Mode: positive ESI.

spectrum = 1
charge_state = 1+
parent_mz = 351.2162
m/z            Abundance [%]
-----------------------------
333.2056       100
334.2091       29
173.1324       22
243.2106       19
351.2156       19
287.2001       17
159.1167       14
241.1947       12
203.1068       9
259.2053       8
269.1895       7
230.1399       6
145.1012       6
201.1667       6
Ion formula C20H31O5+; adduct and structure open. Estimated probability 0.99. Retention 4.3 min.

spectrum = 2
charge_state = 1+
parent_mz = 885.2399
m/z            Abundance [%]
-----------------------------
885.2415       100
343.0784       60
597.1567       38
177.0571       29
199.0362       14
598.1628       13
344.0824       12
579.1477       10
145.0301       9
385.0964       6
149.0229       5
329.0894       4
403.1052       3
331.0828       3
Fragments: 597.1567 C28H30NaO13+, 343.0784 C16H16NaO7+, 199.0362 C10H8NaO3+. [M+Na]+ of C40H46O21: COc1cc(C=CC(=O)OCC2OC(COC(C)=O)(OC3OC(COC(C)=O)C(OC(C)=O)C(O)C3OC(C)=O)C(OC(=O)C=Cc3ccc(O)c(OC)c3)C2O)ccc1O, or an isomer much like it. Likely class: Carboxylic acids and derivatives. Estimated probability 0.95. Retention 4.3 min.
Candidates for C40H46O21 [M+Na]+, with the chance of each: 17% COc1cc(C=CC(=O)OCC2OC(COC(C)=O)(OC3OC(COC(C)=O)C(OC(C)=O)C(O)C3OC(C)=O)C(OC(=O)C=Cc3ccc(O)c(OC)c3)C2O)ccc1O; 10% COc1cc(C=CC(=O)OCC2OC(COC(C)=O)(OC3OC(COC(C)=O)C(O)C(OC(C)=O)C3OC(C)=O)C(OC(=O)C=Cc3ccc(O)c(OC)c3)C2O)ccc1O; 6% COc1cc(C=CC(=O)OCC2OC(COC(C)=O)(OC3OC(COC(C)=O)C(OC(C)=O)C(OC(C)=O)C3O)C(OC(=O)C=Cc3ccc(O)c(OC)c3)C2O)ccc1O; 4% COc1cc(C=CC(=O)OCC2OC(CO)(OC3OC(COC(C)=O)C(OC(C)=O)C(O)C3OC(C)=O)C(OC(=O)C=Cc3ccc(OC(C)=O)c(OC)c3)C2O)ccc1O (in silico); 63% other

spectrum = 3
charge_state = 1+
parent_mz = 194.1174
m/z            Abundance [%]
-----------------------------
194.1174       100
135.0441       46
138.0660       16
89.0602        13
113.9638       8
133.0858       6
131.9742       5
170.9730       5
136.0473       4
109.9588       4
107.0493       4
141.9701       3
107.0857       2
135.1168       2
Ion formula C11H16NO2+; adduct and structure open. Estimated probability 0.99. Retention 4.3 min.

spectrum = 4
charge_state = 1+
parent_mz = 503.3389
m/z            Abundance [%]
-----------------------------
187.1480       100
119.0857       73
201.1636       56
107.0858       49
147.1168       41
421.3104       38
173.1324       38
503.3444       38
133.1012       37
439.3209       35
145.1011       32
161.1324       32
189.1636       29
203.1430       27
Main product ions: 201.1636 C15H21+, 187.1480 C14H19+, 119.0857 C9H11+. Likely formula C30H46O6 ([M+H]+, ion C30H47O6+). Estimated probability 0.92. Retention 4.3 min.

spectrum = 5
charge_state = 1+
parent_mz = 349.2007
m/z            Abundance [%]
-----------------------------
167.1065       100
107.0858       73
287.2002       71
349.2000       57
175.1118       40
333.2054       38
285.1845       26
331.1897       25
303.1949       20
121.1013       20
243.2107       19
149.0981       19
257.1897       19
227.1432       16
Fragments: 287.2002 C19H27O2+, 175.1118 C12H15O+, 167.1065 C10H15O2+, 107.0858 C8H11+. Ion formula C20H29O5+; adduct and structure open. Estimated probability 1.00. Retention 4.3 min.

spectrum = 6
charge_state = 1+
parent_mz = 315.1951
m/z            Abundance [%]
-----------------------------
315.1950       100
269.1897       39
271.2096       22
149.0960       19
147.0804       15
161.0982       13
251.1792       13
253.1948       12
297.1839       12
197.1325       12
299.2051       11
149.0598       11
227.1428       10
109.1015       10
Fragment formulas: 269.1897 C19H25O+, 251.1792 C19H23+, 149.0960 C10H13O+, 147.0804 C10H11O+. Ion formula C20H27O3+; adduct and structure open. Estimated probability 0.99. Retention 4.4 min.
Candidates for C20H26O3 [M+H]+, with the chance of each: 6% CC(C)c1ccc2c(c1)C(=O)CC1C(C)(C(=O)O)CCCC21C; 4% 12-Oxograndiflorenic acid, C=C1CC23CCC4C(C)(C(=O)O)CCCC4(C)C2=CC(=O)C1C3; 90% other

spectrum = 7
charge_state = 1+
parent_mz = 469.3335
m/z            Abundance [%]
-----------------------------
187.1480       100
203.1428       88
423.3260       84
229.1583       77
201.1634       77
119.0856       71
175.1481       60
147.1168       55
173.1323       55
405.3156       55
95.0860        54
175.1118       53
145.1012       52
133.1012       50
Main product ions: 203.1428 C14H19O+, 187.1480 C14H19+. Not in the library, but it fragments like a known compound (C=C(C)C1CCC2(C(=O)O)CCC3(C)C(CCC4C5(C)CCC(=O)C(C)(C)C5C(O)CC43C)C12) offset by -2.0157 = -H2. Ion C30H45O4+, neutral C30H44O4. Most simply two fewer hydrogens (one more ring or double bond), position undetermined. The formula is firmer than the structure. Retention 4.4 min.

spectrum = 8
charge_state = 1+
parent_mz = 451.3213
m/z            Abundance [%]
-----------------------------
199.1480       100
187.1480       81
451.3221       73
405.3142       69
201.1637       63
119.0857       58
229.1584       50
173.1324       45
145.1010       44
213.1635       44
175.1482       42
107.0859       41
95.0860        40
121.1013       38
Fragment formulas: 405.3142 C29H41O+, 201.1637 C15H21+, 199.1480 C15H19+, 187.1480 C14H19+. Ion formula C30H43O3+; adduct and structure open. Likely class: Prenol lipids. Estimated probability 1.00. Retention 4.4 min.

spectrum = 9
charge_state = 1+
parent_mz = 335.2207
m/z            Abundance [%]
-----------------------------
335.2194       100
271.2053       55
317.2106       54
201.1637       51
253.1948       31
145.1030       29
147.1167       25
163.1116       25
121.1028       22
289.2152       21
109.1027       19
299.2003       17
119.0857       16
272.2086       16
Fragments: 317.2106 C20H29O3+, 271.2053 C19H27O+, 201.1637 C15H21+. Level 3: C20H30O4 | [M+H]+ | C=CC1(C)CC(O)C2(CCC3C(C)(C(=O)O)CCCC3(C)C2=O)C1 or isomer. Retention 4.5 min.

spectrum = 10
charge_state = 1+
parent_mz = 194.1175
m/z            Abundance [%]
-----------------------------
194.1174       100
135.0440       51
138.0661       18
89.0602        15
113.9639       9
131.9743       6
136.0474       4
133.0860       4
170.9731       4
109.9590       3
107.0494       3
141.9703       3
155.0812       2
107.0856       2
Main product ions: 135.0440 C8H7O2+, 107.0494 C7H7O+. Ion formula C11H16NO2+; adduct and structure open. Estimated probability 0.99. Retention 4.5 min.

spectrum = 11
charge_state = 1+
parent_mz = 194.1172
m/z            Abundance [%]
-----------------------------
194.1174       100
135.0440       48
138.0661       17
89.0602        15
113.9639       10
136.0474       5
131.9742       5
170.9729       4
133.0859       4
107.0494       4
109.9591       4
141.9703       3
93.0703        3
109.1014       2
Fragments: 135.0440 C8H7O2+, 107.0494 C7H7O+, 93.0703 C7H9+. Ion formula C11H16NO2+; adduct and structure open. Estimated probability 0.99. Retention 4.6 min.

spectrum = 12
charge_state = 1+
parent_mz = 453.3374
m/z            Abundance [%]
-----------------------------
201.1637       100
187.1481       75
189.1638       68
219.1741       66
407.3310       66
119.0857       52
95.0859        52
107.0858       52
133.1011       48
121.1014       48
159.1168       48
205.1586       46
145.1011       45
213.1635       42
Ion formula C30H45O3+; adduct and structure open. Likely class: Prenol lipids. Estimated probability 1.00. Retention 4.6 min.

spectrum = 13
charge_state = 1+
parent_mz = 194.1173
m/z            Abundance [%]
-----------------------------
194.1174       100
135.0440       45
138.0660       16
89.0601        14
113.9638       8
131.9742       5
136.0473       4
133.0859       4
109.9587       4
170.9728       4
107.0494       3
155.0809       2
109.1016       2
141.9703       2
Peaks explained: 135.0440 C8H7O2+, 109.1016 C8H13+, 107.0494 C7H7O+. Ion formula C11H16NO2+; adduct and structure open. Estimated probability 0.99. Retention 4.7 min.

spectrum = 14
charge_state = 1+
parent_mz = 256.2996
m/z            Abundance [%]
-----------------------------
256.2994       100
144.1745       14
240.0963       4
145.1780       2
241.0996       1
Ion formula C17H38N+; adduct and structure open. Likely class: Organonitrogen compounds. Estimated probability 0.98. Retention 4.7 min.

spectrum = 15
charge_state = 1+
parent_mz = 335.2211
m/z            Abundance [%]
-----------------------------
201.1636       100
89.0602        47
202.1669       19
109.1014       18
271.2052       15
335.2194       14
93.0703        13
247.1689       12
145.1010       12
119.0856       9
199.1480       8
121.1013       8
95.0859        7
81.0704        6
Ion formula C20H31O4+; adduct and structure open. Estimated probability 1.00. Retention 4.7 min.

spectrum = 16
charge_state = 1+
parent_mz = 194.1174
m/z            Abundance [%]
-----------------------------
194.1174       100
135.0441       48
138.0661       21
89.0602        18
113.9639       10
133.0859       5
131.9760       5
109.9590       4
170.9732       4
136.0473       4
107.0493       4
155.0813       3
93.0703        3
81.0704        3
Peaks explained: 135.0441 C8H7O2+, 107.0493 C7H7O+, 93.0703 C7H9+, 81.0704 C6H9+. Ion formula C11H16NO2+; adduct and structure open. Estimated probability 0.99. Retention 4.8 min.

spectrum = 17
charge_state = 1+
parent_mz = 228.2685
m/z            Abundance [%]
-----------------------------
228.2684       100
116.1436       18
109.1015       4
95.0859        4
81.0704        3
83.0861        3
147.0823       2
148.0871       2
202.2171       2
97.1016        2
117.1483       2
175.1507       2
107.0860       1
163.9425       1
Ion formula C15H34N+; adduct and structure open. Likely class: Organonitrogen compounds. Estimated probability 1.00. Retention 4.8 min.

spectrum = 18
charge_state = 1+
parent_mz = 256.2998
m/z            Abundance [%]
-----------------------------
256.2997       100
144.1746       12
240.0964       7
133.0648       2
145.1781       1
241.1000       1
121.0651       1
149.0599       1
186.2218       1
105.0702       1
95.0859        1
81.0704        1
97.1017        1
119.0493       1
Main product ions: 186.2218 C12H28N+, 144.1746 C9H22N+, 97.1017 C7H13+. Ion formula C17H38N+; adduct and structure open. Estimated probability 0.98. Retention 4.8 min.

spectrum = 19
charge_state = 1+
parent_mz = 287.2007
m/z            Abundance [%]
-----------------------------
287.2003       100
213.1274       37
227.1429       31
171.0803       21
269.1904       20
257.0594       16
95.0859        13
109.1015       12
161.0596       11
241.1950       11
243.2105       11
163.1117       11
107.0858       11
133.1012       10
Peaks explained: 269.1904 C19H25O+, 227.1429 C16H19O+, 213.1274 C15H17O+, 171.0803 C12H11O+, 109.1015 C8H13+, 95.0859 C7H11+. Ion formula C19H27O2+; adduct and structure open. Estimated probability 1.00. Retention 4.9 min.

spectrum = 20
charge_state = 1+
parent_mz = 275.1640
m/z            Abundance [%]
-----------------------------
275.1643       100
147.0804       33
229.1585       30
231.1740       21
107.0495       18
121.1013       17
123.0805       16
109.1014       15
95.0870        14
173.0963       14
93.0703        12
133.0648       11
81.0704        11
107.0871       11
Ion formula C17H23O3+; adduct and structure open. Likely class: Prenol lipids. Estimated probability 1.00. Retention 4.9 min.

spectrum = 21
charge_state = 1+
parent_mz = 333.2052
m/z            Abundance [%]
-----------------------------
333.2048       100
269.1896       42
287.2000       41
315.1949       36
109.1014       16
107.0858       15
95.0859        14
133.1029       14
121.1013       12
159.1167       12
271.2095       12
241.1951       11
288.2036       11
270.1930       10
Ion formula C20H29O4+; adduct and structure open. Estimated probability 1.00. Retention 5.0 min.

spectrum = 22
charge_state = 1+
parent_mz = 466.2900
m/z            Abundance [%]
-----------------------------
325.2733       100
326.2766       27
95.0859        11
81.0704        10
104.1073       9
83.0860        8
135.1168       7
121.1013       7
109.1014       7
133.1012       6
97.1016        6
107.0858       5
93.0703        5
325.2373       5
Level 3: LPE 17:1 | C22H44NO7P | [M+H]+. Retention 5.0 min.

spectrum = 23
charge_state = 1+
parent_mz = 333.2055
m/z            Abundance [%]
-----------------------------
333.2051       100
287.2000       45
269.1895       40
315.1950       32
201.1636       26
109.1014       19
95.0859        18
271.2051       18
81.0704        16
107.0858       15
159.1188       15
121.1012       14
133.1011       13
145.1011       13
Ion formula C20H29O4+; adduct and structure open. Estimated probability 1.00. Retention 5.0 min.

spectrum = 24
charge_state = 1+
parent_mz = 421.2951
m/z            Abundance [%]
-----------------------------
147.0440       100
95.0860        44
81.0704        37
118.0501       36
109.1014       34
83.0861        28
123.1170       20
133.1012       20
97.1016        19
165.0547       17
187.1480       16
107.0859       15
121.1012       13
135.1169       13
Likely formula C25H40O5 ([M+H]+, ion C25H41O5+). Estimated probability 0.93. Retention 5.1 min.

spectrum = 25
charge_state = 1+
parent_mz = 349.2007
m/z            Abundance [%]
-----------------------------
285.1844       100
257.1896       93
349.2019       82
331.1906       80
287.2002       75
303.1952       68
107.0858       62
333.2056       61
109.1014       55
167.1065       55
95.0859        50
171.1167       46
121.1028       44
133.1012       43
Assigned ions: 331.1906 C20H27O4+, 287.2002 C19H27O2+, 285.1844 C19H25O2+, 257.1896 C18H25O+. Ion formula C20H29O5+; adduct and structure open. Estimated probability 1.00. Retention 5.1 min.

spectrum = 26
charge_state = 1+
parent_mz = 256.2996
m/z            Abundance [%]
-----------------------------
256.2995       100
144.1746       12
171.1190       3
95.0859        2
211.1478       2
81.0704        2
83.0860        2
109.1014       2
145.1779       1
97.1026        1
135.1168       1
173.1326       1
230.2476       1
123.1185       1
Ion formula C17H38N+; adduct and structure open. Likely class: Organonitrogen compounds. Estimated probability 0.99. Retention 5.2 min.

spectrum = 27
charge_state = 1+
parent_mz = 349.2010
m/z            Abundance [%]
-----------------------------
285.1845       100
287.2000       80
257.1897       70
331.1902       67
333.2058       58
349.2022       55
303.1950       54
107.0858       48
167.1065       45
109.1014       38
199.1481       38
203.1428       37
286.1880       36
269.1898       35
Fragment formulas: 331.1902 C20H27O4+, 287.2000 C19H27O2+, 285.1845 C19H25O2+, 257.1897 C18H25O+. Ion formula C20H29O5+; adduct and structure open. Estimated probability 1.00. Retention 5.2 min.

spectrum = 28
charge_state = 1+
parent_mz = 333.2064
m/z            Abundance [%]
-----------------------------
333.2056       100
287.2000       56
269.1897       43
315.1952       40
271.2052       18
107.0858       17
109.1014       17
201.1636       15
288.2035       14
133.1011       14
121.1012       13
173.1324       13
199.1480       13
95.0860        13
Ion formula C20H29O4+; adduct and structure open. Likely class: Prenol lipids. Estimated probability 1.00. Retention 5.3 min.

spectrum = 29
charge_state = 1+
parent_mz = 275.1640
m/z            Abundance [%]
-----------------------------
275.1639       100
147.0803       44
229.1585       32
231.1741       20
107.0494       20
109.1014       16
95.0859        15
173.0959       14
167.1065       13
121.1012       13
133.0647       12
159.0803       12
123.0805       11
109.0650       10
Assigned ions: 231.1741 C16H23O+, 229.1585 C16H21O+, 147.0803 C10H11O+. Ion formula C17H23O3+; adduct and structure open. Likely class: Prenol lipids. Estimated probability 1.00. Retention 5.4 min.

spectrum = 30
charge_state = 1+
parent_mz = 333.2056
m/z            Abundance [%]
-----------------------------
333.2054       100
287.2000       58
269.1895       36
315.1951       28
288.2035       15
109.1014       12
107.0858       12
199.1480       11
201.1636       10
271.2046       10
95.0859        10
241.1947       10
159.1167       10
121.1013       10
Ion formula C20H29O4+; adduct and structure open. Estimated probability 1.00. Retention 5.4 min.

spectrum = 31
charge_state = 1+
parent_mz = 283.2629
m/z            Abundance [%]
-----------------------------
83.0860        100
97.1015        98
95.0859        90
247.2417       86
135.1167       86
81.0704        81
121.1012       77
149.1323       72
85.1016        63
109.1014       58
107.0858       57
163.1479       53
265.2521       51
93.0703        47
Fragment formulas: 247.2417 C18H31+, 97.1015 C7H13+, 95.0859 C7H11+, 83.0860 C6H11+. Ion formula C18H35O2+; adduct and structure open. Estimated probability 1.00. Retention 5.4 min.

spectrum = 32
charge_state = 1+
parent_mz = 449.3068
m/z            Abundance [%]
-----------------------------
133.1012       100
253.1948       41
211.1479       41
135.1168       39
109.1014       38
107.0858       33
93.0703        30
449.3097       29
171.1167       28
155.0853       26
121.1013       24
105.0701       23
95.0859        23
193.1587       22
Fragments: 253.1948 C19H25+, 211.1479 C16H19+, 135.1168 C10H15+, 109.1014 C8H13+, 107.0858 C8H11+, 93.0703 C7H9+. Ion formula C30H41O3+; adduct and structure open. Estimated probability 0.99. Retention 5.4 min.

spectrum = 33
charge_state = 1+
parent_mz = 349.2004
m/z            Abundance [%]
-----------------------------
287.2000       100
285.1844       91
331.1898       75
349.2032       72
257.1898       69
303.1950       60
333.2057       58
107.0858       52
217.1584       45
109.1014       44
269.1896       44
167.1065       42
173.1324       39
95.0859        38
Peaks explained: 287.2000 C19H27O2+, 285.1844 C19H25O2+. Ion formula C20H29O5+; adduct and structure open. Estimated probability 0.99. Retention 5.4 min.

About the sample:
Organism listed for the study: Homo sapiens
Acquired on: Q Exactive
Preparation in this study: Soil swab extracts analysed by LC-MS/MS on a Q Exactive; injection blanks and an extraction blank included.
This injection: treatment: corpse decomposition; material: soil beneath corpse left hip; time: 0 days since placement; health: pre rupture; setting: pine forest
Dataset: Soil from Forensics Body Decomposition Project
